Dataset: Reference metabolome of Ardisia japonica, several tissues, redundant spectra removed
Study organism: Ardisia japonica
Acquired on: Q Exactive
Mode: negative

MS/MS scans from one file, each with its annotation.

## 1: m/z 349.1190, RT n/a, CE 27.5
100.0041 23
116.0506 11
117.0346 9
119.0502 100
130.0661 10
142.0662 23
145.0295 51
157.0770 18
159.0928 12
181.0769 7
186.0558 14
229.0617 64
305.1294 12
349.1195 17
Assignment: Ion formula C20H17N2O4-; adduct and structure open. Likely class: Carboxylic acids and derivatives.

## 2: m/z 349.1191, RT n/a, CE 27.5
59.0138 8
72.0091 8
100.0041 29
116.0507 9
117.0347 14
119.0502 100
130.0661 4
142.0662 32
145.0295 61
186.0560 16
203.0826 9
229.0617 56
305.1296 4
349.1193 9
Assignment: Ion formula C20H17N2O4-; adduct and structure open. Likely class: Carboxylic acids and derivatives.

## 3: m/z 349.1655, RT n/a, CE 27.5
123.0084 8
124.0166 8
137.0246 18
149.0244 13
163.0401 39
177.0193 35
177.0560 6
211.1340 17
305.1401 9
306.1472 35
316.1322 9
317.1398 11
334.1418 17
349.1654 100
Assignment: C19H25O6-; most likely C19H26O6 as [M-H]-. No structure assigned.

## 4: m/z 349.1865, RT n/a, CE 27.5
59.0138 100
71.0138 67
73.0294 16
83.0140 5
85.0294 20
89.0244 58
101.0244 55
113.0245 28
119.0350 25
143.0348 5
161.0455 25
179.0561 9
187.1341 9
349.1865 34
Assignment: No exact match. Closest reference: 2-(6-hydroxy-2,6-dimethylocta-2,7-dienoxy)-6-(hydroxymethyl)oxane-3,4,5-triol, C=CC(C)(O)CCC=C(C)COC1OC(CO)C(O)C(O)C1O ([M-H]- 331.1762), shifted by +18.0106 (+H2O). Ion formula C16H29O8-. Most simply water added: a hydrated form, or a less dehydrated ion of the same compound, position undetermined.

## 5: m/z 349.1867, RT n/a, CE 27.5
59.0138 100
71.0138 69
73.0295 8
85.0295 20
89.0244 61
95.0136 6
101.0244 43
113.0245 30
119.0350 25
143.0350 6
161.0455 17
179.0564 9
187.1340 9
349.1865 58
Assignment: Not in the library, but it fragments like 2-(6-hydroxy-2,6-dimethylocta-2,7-dienoxy)-6-(hydroxymethyl)oxane-3,4,5-triol (C=CC(C)(O)CCC=C(C)COC1OC(CO)C(O)C(O)C1O) offset by +18.0106 = +H2O. That gives C16H29O8-. Probably water added: a hydrated form, or a less dehydrated ion of the same compound; the site is not known.

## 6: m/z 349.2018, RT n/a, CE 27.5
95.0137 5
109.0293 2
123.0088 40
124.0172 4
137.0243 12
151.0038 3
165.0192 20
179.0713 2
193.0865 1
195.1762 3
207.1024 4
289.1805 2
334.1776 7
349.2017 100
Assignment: Ion formula C20H29O5-; adduct and structure open. Likely class: Organooxygen compounds.

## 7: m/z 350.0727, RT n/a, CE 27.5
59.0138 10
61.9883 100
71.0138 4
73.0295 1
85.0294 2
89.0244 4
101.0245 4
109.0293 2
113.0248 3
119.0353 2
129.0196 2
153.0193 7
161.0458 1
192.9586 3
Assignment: Level 4: C12H16NO11-.

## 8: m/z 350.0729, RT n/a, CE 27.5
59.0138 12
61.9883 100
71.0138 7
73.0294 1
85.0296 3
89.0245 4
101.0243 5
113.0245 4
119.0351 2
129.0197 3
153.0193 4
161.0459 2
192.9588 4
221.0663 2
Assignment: Precursor ion composition C12H16NO11-; no structure assigned.

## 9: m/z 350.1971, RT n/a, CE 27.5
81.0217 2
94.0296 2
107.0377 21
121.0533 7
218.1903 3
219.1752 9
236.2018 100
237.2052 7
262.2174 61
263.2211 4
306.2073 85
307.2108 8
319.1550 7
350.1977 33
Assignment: C19H28NO5-; most likely C19H29NO5 as [M-H]-. No structure assigned.

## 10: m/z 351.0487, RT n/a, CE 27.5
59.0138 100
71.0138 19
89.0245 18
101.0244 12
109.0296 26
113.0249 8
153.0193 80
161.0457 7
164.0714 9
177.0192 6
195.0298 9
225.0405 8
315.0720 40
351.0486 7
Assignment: C13H16ClO9-; most likely C13H16O9 as [M+Cl]-. No structure assigned.

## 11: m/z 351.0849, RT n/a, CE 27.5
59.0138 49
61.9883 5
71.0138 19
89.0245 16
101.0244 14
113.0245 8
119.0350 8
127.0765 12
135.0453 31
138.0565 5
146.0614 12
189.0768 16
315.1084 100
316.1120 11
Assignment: [M+Cl]- of C14H20O8. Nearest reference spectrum Hydroxytyrosol 1-O-glucoside, OCC1OC(OCCc2ccc(O)c(O)c2)C(O)C(O)C1O; the fit is partial, so an isomer is as likely. (Organic oxygen compounds / Organooxygen compounds)

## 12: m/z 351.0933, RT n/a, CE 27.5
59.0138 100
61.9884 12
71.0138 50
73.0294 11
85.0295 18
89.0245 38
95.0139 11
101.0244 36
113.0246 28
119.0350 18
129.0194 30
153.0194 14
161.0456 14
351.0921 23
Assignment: Ion formula C13H19O11-; adduct and structure open.

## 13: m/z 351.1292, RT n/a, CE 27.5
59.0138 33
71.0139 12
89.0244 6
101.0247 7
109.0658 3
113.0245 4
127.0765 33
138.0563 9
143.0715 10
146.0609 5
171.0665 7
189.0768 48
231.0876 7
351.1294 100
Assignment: Ion formula C14H23O10-; adduct and structure open.

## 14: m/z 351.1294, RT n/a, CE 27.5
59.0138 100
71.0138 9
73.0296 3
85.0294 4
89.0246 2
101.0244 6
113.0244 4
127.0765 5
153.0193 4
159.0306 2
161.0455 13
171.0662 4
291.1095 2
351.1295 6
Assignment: C14H23O10-; most likely C14H24O10 as [M-H]-. No structure assigned.

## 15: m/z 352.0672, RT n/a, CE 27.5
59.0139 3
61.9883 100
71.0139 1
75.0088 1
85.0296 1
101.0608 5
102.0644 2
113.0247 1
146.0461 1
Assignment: Formula only (level 4): ion C15H14NO9-; adduct uncertain.

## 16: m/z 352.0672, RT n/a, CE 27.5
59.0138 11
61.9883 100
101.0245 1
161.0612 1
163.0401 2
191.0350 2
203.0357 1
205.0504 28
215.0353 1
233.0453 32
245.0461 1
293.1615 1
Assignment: Precursor ion composition C15H14NO9-; no structure assigned.

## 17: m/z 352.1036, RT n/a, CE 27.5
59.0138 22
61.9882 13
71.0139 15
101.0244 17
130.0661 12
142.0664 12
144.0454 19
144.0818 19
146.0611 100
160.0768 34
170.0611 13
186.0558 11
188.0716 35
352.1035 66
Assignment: Ion formula C16H18NO8-; adduct and structure open.

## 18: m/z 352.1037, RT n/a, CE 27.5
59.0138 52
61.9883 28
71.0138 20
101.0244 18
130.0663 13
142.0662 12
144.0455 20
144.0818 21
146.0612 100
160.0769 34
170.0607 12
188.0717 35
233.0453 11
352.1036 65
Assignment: Ion formula C16H18NO8-; adduct and structure open.

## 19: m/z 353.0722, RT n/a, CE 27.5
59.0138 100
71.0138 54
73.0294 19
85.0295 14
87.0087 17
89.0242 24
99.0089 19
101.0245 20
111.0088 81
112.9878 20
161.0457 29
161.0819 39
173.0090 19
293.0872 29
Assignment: C12H17O12-; most likely C12H18O12 as [M-H]-. No structure assigned.

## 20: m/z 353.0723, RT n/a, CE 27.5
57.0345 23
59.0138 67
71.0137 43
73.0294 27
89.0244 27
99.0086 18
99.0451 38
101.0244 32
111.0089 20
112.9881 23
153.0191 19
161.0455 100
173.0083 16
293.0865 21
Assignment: Ion formula C12H17O12-; adduct and structure open.

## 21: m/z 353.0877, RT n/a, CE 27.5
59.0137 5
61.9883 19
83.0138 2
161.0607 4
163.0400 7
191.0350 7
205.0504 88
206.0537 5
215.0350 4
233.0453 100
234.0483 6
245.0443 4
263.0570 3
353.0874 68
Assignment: Ion formula C16H17O9-; adduct and structure open. Likely class: Organooxygen compounds.

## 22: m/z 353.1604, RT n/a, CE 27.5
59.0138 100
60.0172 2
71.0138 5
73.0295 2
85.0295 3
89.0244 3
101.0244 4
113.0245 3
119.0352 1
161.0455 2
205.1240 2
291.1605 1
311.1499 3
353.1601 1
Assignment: C18H25O7-; most likely C18H26O7 as [M-H]-. No structure assigned.

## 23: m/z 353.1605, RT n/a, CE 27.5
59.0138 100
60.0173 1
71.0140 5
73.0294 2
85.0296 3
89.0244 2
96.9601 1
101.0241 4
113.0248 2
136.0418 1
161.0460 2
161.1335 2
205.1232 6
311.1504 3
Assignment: C18H25O7-; most likely C18H26O7 as [M-H]-. No structure assigned.

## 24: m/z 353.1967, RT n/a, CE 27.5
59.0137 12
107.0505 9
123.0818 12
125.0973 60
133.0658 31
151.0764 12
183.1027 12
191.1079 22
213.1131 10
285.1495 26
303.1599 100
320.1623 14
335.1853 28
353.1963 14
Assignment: Ion formula C19H29O6-; adduct and structure open.

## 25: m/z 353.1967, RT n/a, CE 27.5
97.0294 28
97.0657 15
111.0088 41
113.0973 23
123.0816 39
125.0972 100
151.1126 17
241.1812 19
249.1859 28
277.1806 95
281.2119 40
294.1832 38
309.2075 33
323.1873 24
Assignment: Ion formula C19H29O6-; adduct and structure open.

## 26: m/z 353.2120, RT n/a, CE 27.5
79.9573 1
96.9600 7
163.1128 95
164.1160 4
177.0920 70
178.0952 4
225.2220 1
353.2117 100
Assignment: C23H29O3-; most likely C23H30O3 as [M-H]-. No structure assigned. Likely class: Benzene and substituted derivatives.
Candidates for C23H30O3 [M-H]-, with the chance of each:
- Cc1cc(Cc2cc(C)cc(C(C)(C)C=O)c2O)c(O)c(C(C)(C)C)c1 (in silico) (0.10)
- Cc1cc(C(C)(C)C)cc(Cc2cc(C(C)(C)C)cc(C=O)c2O)c1O (0.09)
- Cc1cc(Cc2cc(C=O)cc(C(C)(C)C)c2O)c(O)c(C(C)(C)C)c1 (in silico) (0.04)
- bis(3-tert-butyl-2-hydroxy-5-methylphenyl)methanone, Cc1cc(C(=O)c2cc(C)cc(C(C)(C)C)c2O)c(O)c(C(C)(C)C)c1 (0.03)
- other (0.74)

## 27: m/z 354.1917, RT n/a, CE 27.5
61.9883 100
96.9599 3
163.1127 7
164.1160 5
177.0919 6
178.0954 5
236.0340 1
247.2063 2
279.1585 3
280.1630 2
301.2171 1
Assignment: Ion formula C18H28NO6-; adduct and structure open.

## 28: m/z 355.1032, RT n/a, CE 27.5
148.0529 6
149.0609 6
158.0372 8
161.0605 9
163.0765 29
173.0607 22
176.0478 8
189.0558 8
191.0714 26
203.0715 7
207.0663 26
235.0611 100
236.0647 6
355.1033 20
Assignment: C16H19O9-; most likely C16H20O9 as [M-H]-. No structure assigned.

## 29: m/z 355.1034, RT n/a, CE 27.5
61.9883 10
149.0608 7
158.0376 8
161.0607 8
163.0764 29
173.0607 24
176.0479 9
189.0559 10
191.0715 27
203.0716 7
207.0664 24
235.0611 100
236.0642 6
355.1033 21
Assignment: C16H19O9-; most likely C16H20O9 as [M-H]-. No structure assigned.

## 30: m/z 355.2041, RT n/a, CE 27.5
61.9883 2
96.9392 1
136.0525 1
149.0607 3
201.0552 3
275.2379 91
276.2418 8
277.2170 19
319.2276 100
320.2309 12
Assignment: C20H32ClO3-; most likely C20H32O3 as [M+Cl]-. No structure assigned.

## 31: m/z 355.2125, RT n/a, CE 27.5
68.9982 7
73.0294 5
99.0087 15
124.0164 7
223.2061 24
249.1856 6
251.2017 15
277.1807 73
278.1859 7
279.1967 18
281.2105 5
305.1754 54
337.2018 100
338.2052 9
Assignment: C19H31O6-; most likely C19H32O6 as [M-H]-. No structure assigned.

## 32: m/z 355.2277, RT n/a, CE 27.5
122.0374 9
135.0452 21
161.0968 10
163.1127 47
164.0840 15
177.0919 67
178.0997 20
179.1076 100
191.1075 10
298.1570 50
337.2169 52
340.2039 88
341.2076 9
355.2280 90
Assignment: C23H31O3-; most likely C23H32O3 as [M-H]-. No structure assigned.

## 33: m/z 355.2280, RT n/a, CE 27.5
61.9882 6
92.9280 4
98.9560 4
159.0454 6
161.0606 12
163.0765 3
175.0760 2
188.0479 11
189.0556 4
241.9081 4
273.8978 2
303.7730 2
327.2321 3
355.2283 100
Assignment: Ion formula C23H31O3-; adduct and structure open.
